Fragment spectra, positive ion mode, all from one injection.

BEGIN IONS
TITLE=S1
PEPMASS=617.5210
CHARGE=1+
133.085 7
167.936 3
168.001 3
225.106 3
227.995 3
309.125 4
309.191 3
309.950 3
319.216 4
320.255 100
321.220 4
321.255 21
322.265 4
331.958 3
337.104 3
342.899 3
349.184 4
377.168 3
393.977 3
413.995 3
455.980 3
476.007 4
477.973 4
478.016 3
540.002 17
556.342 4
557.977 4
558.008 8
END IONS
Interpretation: Ion formula C36H70N2NaO4+; adduct and structure open. Observed at 6.5 min.

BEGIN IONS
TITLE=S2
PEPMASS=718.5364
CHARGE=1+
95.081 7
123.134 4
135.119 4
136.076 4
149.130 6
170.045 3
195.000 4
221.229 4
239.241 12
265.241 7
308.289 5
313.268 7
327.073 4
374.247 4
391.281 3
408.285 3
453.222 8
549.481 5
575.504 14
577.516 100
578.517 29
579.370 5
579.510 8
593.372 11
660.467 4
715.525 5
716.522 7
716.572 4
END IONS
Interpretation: Assigned ions: 577.516 C37H69O4+, 575.504 C37H67O4+. phosphatidylethanolamine; PE 34:1; C39H76NO8P; [M+H]+. Observed at 9.2 min.

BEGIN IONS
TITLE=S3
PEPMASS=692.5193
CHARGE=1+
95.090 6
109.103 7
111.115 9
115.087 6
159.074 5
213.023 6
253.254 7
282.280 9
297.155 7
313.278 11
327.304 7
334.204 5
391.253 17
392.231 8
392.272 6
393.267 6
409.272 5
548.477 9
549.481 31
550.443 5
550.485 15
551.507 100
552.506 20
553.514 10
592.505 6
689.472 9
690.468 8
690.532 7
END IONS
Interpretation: Peaks explained: 548.477 C31H67NO4P+, 327.304 C24H39+, 282.280 C18H36NO+. Level 3: PE 32:0 | C37H74NO8P | [M+H]+. Sum composition; the individual chains are not resolved. Observed at 9.2 min.

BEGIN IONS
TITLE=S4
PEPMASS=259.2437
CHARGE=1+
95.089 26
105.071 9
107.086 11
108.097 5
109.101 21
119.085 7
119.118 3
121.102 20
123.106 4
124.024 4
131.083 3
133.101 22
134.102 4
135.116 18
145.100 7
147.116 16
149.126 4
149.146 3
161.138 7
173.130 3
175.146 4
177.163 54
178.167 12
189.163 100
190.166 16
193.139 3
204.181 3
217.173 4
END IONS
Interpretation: Ion formula C19H31+; adduct and structure open. Observed at 7.5 min.
Chance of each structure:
5alpha-Androstan-3beta-ol, CC12CCCC1C1CCC3CC(O)CCC3(C)C1CC2 as [M+H-H2O]+: 8%
CCCC=CC=C(C)C=CC1=C(C)CCCC1(C)C as [M+H]+: 5%
something else: 87%

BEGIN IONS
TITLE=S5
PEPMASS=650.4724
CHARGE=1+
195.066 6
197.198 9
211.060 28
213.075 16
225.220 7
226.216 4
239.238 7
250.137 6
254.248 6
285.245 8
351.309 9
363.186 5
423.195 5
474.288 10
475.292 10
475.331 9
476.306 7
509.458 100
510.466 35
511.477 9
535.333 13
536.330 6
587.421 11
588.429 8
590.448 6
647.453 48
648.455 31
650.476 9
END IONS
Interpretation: [M+H]+ of PE 29:0, C34H68NO8P (rule-based lipid annotation). Only the total of carbons and double bonds is known. Observed at 9.5 min.

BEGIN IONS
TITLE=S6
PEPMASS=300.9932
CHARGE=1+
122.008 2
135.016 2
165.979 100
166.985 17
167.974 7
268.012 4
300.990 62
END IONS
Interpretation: Ion C14H9N2S3+, likely [M+H]+ of C14H8N2S3; structure open. Observed at 6.4 min.
Chance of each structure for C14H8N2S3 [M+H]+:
2-(1,3-benzothiazol-2-ylsulfanyl)-1,3-benzothiazole, c1ccc2sc(Sc3nc4ccccc4s3)nc2c1: 35%
1-isothiocyanato-4-(4-isothiocyanatophenyl)sulfanylbenzene, S=C=Nc1ccc(Sc2ccc(N=C=S)cc2)cc1: 6%
something else: 59%

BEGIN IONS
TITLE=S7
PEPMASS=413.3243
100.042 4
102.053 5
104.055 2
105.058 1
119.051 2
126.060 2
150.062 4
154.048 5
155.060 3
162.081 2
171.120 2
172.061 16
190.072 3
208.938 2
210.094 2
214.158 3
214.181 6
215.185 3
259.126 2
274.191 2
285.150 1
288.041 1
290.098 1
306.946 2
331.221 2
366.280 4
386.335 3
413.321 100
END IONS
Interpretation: No confident match or formula. Observed at 7.5 min.

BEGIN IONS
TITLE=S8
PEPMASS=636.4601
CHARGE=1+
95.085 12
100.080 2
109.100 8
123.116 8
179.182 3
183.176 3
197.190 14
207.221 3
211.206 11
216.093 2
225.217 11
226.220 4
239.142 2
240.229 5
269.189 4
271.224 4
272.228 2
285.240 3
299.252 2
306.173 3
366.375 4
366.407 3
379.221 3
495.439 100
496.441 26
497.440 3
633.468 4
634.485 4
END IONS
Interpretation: Assigned ions: 495.439 C31H59O4+, 197.190 C13H25O+, 95.085 C7H11+. phosphatidylethanolamine; PE 28:0; C33H66NO8P; [M+H]+. Observed at 8.8 min.

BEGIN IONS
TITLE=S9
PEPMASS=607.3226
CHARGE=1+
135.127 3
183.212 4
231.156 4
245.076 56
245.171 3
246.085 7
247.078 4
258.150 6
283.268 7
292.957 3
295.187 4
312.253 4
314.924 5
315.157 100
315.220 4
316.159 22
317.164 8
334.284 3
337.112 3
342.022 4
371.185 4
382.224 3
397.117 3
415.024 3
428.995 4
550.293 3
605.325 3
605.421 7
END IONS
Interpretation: Ion formula C34H48NaO8+; adduct and structure open. Observed at 6.8 min.

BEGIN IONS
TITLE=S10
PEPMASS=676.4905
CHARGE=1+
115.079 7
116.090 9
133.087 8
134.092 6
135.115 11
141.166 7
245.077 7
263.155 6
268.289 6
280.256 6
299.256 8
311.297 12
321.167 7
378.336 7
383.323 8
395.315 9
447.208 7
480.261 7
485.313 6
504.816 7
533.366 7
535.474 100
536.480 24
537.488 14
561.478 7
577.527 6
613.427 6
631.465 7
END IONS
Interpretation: Fragments: 537.488 C34H65O4+, 535.474 C34H63O4+, 395.315 C24H43O4+. [M+H]+ of PE 31:1, C36H70NO8P (rule-based lipid annotation). Sum composition; the individual chains are not resolved. Observed at 7.2 min.

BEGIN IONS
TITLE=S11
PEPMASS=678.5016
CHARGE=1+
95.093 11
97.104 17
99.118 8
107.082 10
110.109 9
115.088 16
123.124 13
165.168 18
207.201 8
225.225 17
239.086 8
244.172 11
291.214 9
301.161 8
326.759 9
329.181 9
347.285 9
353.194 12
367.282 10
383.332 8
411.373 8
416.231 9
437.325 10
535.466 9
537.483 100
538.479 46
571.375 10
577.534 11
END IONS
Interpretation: Assigned ions: 538.479 C33H64NO4+, 367.282 C22H39O4+, 291.214 C15H31O5+. Fragments are those of a phosphatidylethanolamine. Mass fits PE 31:0, C36H72NO8P, as [M+H]+. Sum composition; the individual chains are not resolved. Observed at 9.0 min.

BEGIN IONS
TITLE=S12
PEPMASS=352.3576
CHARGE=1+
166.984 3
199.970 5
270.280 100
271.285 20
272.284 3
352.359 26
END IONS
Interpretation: Ion C23H46NO+, likely [M+H]+ of C23H45NO; structure open. Observed at 8.5 min.
Chance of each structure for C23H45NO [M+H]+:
N-cyclohexylheptadecanamide, CCCCCCCCCCCCCCCCC(=O)NC1CCCCC1: 25%
CCCCCCCCCCCCCCCC(=O)N(C)C1CCCCC1 (in silico): 4%
something else: 71%

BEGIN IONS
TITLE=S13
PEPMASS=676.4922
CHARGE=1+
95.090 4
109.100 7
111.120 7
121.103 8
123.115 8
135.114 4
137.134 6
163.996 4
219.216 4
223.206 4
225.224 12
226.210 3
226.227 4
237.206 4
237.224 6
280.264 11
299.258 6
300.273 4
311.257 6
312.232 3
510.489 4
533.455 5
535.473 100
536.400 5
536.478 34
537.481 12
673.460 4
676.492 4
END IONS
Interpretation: Fragments: 535.473 C34H63O4+, 280.264 C18H34NO+. phosphatidylethanolamine; PE 31:1; C36H70NO8P; [M+H]+. Only the total of carbons and double bonds is known. Observed at 9.6 min.

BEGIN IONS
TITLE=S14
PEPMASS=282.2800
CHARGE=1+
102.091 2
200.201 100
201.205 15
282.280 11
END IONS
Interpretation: Ion C18H36NO+, likely [M+H]+ of C18H35NO; structure open. Observed at 7.2 min.
Chance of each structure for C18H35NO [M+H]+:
N-cyclohexyldodecanamide, CCCCCCCCCCCC(=O)NC1CCCCC1: 46%
something else: 54%

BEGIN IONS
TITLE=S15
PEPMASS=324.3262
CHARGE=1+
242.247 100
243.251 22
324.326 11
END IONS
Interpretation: Ion C21H42NO+, likely [M+H]+ of C21H41NO; structure open. Observed at 8.0 min.
Chance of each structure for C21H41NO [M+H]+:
CCCCCCCCCCCCCCC(=O)NC1CCCCC1 (in silico): 10%
something else: 90%

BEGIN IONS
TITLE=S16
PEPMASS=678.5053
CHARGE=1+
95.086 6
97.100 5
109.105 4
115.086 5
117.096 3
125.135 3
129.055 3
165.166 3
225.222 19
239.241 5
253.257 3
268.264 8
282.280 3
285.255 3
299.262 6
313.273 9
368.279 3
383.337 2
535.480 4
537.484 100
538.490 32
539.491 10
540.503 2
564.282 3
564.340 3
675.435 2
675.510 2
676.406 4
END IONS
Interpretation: Peaks explained: 537.484 C34H65O4+, 225.222 C15H29O+. PE 31:0, C36H72NO8P, [M+H]+; phosphatidylethanolamine by its class-specific fragments. Observed at 8.3 min.

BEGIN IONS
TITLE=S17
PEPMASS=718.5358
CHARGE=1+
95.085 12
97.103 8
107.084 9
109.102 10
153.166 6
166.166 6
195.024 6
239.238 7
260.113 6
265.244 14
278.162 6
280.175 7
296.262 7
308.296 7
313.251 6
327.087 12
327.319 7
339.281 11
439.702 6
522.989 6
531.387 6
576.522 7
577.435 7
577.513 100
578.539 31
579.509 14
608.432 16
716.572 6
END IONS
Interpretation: Main product ions: 608.432 C31H63NO8P+, 579.509 C33H72O5P+, 308.296 C20H38NO+, 239.238 C16H31O+, 109.102 C8H13+, 95.085 C7H11+. PE 34:1, C39H76NO8P, [M+H]+; phosphatidylethanolamine by its class-specific fragments. Observed at 9.9 min.

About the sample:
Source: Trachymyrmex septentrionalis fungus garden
Instrument: maXis
Study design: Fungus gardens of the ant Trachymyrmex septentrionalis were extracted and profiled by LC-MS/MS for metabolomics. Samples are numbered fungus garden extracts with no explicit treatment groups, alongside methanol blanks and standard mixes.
Extract: DCM:MeOH 2:1
Material: fungus garden
Method: C18 UHPLC, maXis Q-TOF ESI
Study: 20180213 NSF FGA metadata MassIVE
Keywords: Fungus-growing Ants, Trachymyrmex septentrionalis
